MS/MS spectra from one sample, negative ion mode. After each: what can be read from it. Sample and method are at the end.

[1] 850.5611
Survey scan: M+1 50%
790.5388  81 C45H77NO8P-, 480.3134  15, 327.2325  100 C22H31O2-
301.2184  13, 283.2426  42 C21H31-, 255.2323  57 C16H31O2-
230.0305  13 C8H8NO7-
Assignment: phosphatidylcholine; PC 16:0_22:6; C46H80NO8P; [M+HCOO]-. Chain lengths come from the fragments; sn-positions and double-bond positions are open. Retention 19.7 min. Energy setting: 25.

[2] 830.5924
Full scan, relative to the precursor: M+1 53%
791.7849  11, 770.5717  59 C43H81NO8P-, 572.4797  10 C33H67NO4P-
283.2644  27 C18H35O2-, 279.2331  100 C18H31O2-, 200.2051  9
126.0151  8, 110.9199  9
Assignment: Head-group and chain ions give phosphatidylcholine: PC 18:0_18:2, C44H84NO8P, [M+HCOO]-. Double-bond positions are not determined. Retention 19.3 min. Energy setting: 25.

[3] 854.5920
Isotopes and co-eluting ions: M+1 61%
794.5656  70, 630.2786  15, 303.2328  100 C20H31O2-
283.2632  39 C18H35O2-, 145.8855  15, 102.9217  12
Assignment: PC 18:0_20:4, C46H84NO8P, [M+HCOO]-; phosphatidylcholine by its class-specific fragments. Double-bond positions are not determined. Retention 19.5 min. Energy setting: 25.

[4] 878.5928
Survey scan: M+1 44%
818.5731  100, 466.3654  45 C24H53NO5P-, 416.3120  47
327.2333  95 C22H31O2-, 301.2245  82, 283.2650  81
246.8547  45, 227.1674  97 C16H21N-•, 227.1439  88 C16H19O-
Assignment: Fragments are those of a phosphatidylcholine. Mass fits PC 18:0_22:6, C48H84NO8P, as [M+HCOO]-. Double-bond positions are not determined. Retention 19.2 min. Energy setting: 25.

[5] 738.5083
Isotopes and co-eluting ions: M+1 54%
738.5041  19 C41H73NO8P- precursor, 303.2327  100 C20H31O2-, 301.2223  41
255.2332  35 C16H31O2-, 168.0714  12, 77.0078  11
Assignment: Likely formula C41H74NO8P ([M-H]-, ion C41H73NO8P-). Class: Glycerophospholipids. (p = 0.99). Retention 19.6 min. Energy setting: 25.

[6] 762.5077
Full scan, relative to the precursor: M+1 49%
762.5081  53 C43H73NO8P- precursor, 561.6637  8, 472.5125  7
452.2778  13 C21H43NO7P-, 374.6660  7, 364.2708  7
327.2331  100 C22H31O2-, 301.2183  12, 289.0148  8
283.2417  40, 255.2328  75 C16H31O2-, 229.7956  12
188.1628  7
Assignment: Likely formula C43H74NO8P ([M-H]-, ion C43H73NO8P-). Class: Glycerophospholipids. (p = 0.97). Retention 19.6 min. Energy setting: 25.

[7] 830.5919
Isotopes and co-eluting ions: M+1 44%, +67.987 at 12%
770.5687  57 C43H81NO8P-, 459.4957  12, 327.2349  13
301.2204  11, 283.2649  41 C18H35O2-, 281.2498  15
279.2318  100 C18H31O2-, 214.2147  10, 108.0391  11
Assignment: phosphatidylcholine; PC 36:2; C44H84NO8P; [M+HCOO]-. Sum composition; the individual chains are not resolved. Retention 19.4 min. Energy setting: 25.

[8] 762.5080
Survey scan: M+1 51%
762.5114  58 C43H73NO8P- precursor, 759.5615  10, 452.2755  27
451.2641  9, 419.9073  7, 415.0912  9
327.2328  100 C22H31O2-, 319.3183  7, 313.8283  7
301.2179  22 C20H29O2-, 292.1450  9, 283.2442  45
255.2331  86 C16H31O2-, 227.1070  16 C15H15O2-, 227.0838  16 C11H16O3P-
140.0102  11, 110.9423  9
Assignment: [M-H]- of PE 16:0_22:6, C43H74NO8P (rule-based lipid annotation). Double-bond positions are not determined. Retention 19.7 min. Energy setting: 25.

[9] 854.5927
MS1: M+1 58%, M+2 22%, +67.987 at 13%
794.5691  69 C45H81NO8P-, 508.3400  11 C25H51NO7P-, 439.7213  11
398.1472  10, 303.2321  100 C20H31O2-, 283.2641  36 C18H35O2-
238.7810  10, 231.2903  11, 219.7709  10
144.9142  10
Assignment: Lipid: PC 18:0_20:4 (C46H84NO8P, [M+HCOO]-). Double-bond positions are not determined. Retention 19.3 min. Energy setting: 25.

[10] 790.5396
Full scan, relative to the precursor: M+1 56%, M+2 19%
790.5345  64 C45H77NO8P- precursor, 641.6975  12, 480.3105  22
356.1198  12, 327.2330  100 C22H31O2-, 301.2281  13
283.2639  49 C18H35O2-, 255.2314  15, 228.8315  17
169.0071  12, 144.9250  11, 139.1707  11
Assignment: Likely formula C45H78NO8P ([M-H]-, ion C45H77NO8P-). Class: Glycerophospholipids. (p = 0.96). Retention 19.5 min. Energy setting: 25.

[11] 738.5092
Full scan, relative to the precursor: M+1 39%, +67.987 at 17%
738.5051  22 C41H73NO8P- precursor, 349.1718  11, 303.2326  100 C20H31O2-
301.2055  30 C19H27NO2-•, 255.2330  36 C16H31O2-, 178.9376  11 C3O7P-
Assignment: Likely formula C41H74NO8P ([M-H]-, ion C41H73NO8P-). Class: Glycerophospholipids. (p = 0.98). Retention 19.2 min. Energy setting: 25.

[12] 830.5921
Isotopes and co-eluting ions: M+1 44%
770.5712  48 C43H81NO8P-, 446.9707  10, 283.2634  27 C18H35O2-
279.2325  100 C18H31O2-, 255.2324  14 C16H31O2-, 110.9547  11
Assignment: Head-group and chain ions give phosphatidylcholine: PC 18:0_18:2, C44H84NO8P, [M+HCOO]-. Chain lengths come from the fragments; sn-positions and double-bond positions are open. Retention 19.6 min. Energy setting: 25.

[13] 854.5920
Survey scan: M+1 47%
794.5667  56, 694.0782  14, 303.2322  100 C20H31O2-
301.2046  34 C19H27NO2-•, 283.2626  41
Assignment: phosphatidylcholine; PC 18:0_20:4; C46H84NO8P; [M+HCOO]-. Retention 19.7 min. Energy setting: 25.

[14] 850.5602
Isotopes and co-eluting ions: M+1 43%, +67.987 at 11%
790.5413  100, 480.3071  20, 327.2321  92 C22H31O2-
283.2428  45 C21H31-, 279.2381  15, 255.2318  78 C16H31O2-
229.1826  15 C16H23N-•, 143.9228  13, 123.0811  15 C8H11O-
120.8710  13
Assignment: [M+HCOO]- of PC 16:0_22:6, C46H80NO8P (rule-based lipid annotation). Chain lengths come from the fragments; sn-positions and double-bond positions are open. Retention 19.3 min. Energy setting: 25.

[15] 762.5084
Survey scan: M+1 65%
762.5065  49 C43H73NO8P- precursor, 452.2774  24 C21H43NO7P-, 327.2327  100 C22H31O2-
283.2430  46 C21H31-, 255.2327  85 C16H31O2-, 229.7933  13
226.9074  9, 165.1046  8, 90.8781  8
Assignment: Likely formula C43H74NO8P ([M-H]-, ion C43H73NO8P-). Class: Glycerophospholipids. (p = 0.99). Retention 19.3 min. Energy setting: 25.

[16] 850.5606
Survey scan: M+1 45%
790.5434  75, 480.3124  23 C30H42NO4-, 327.2322  100 C22H31O2-
301.2437  20, 301.2043  22 C19H27NO2-•, 283.2430  36 C21H31-
255.2343  61
Assignment: Head-group and chain ions give phosphatidylcholine: PC 16:0_22:6, C46H80NO8P, [M+HCOO]-. Retention 19.6 min. Energy setting: 25.

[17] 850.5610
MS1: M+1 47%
790.5441  91, 676.4698  11 C39H67NO6P-, 327.2323  100 C22H31O2-
301.2145  20, 283.2419  22, 255.2329  80 C16H31O2-
235.2410  12, 227.8181  18, 92.9272  9
Assignment: Lipid PC 38:6 (C46H80NO8P, [M+HCOO]-); chains and positions are not fixed. (p = 0.95). Retention 19.2 min. Energy setting: 25.

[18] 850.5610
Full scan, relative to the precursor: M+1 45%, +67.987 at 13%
790.5423  100, 571.4603  12 C36H61NO4-•, 507.4650  11
480.3103  18, 452.0548  12, 347.0883  14
327.2330  86 C22H31O2-, 301.2383  25 C17H33O4-, 301.2049  15 C19H27NO2-•
299.8007  12, 283.2434  27 C21H31-, 255.2329  64 C16H31O2-
233.7485  12, 193.2340  12
Assignment: PC 16:0_22:6, C46H80NO8P, [M+HCOO]-; phosphatidylcholine by its class-specific fragments. Retention 19.5 min. Energy setting: 25.

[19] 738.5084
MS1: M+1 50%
738.5088  35 C41H73NO8P- precursor, 452.2765  16, 303.2324  100 C20H31O2-
301.2090  33, 255.2330  44 C16H31O2-, 248.9256  13
234.7318  13, 144.9059  20
Assignment: Likely formula C41H74NO8P ([M-H]-, ion C41H73NO8P-). Class: Glycerophospholipids. (p = 0.96). Retention 19.3 min. Energy setting: 25.

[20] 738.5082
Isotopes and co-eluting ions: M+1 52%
738.5103  33 C41H73NO8P- precursor, 452.2787  16 C21H43NO7P-, 371.9961  13
303.2339  100, 301.2233  36, 279.2333  14 C18H31O2-
255.2331  37 C16H31O2-, 234.7329  17, 171.8001  12
169.9968  11
Assignment: Likely formula C41H74NO8P ([M-H]-, ion C41H73NO8P-). Class: Glycerophospholipids. (p = 0.92). Retention 19.5 min. Energy setting: 25.

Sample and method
Organism: Mus musculus
Instrument: Thermo Q Exactive Plus Orbitrap
Treatment: 24 h fasting, no NAC
Method: negative mode, reversed phase C18
Material: liver
Genotype: wild type
Title: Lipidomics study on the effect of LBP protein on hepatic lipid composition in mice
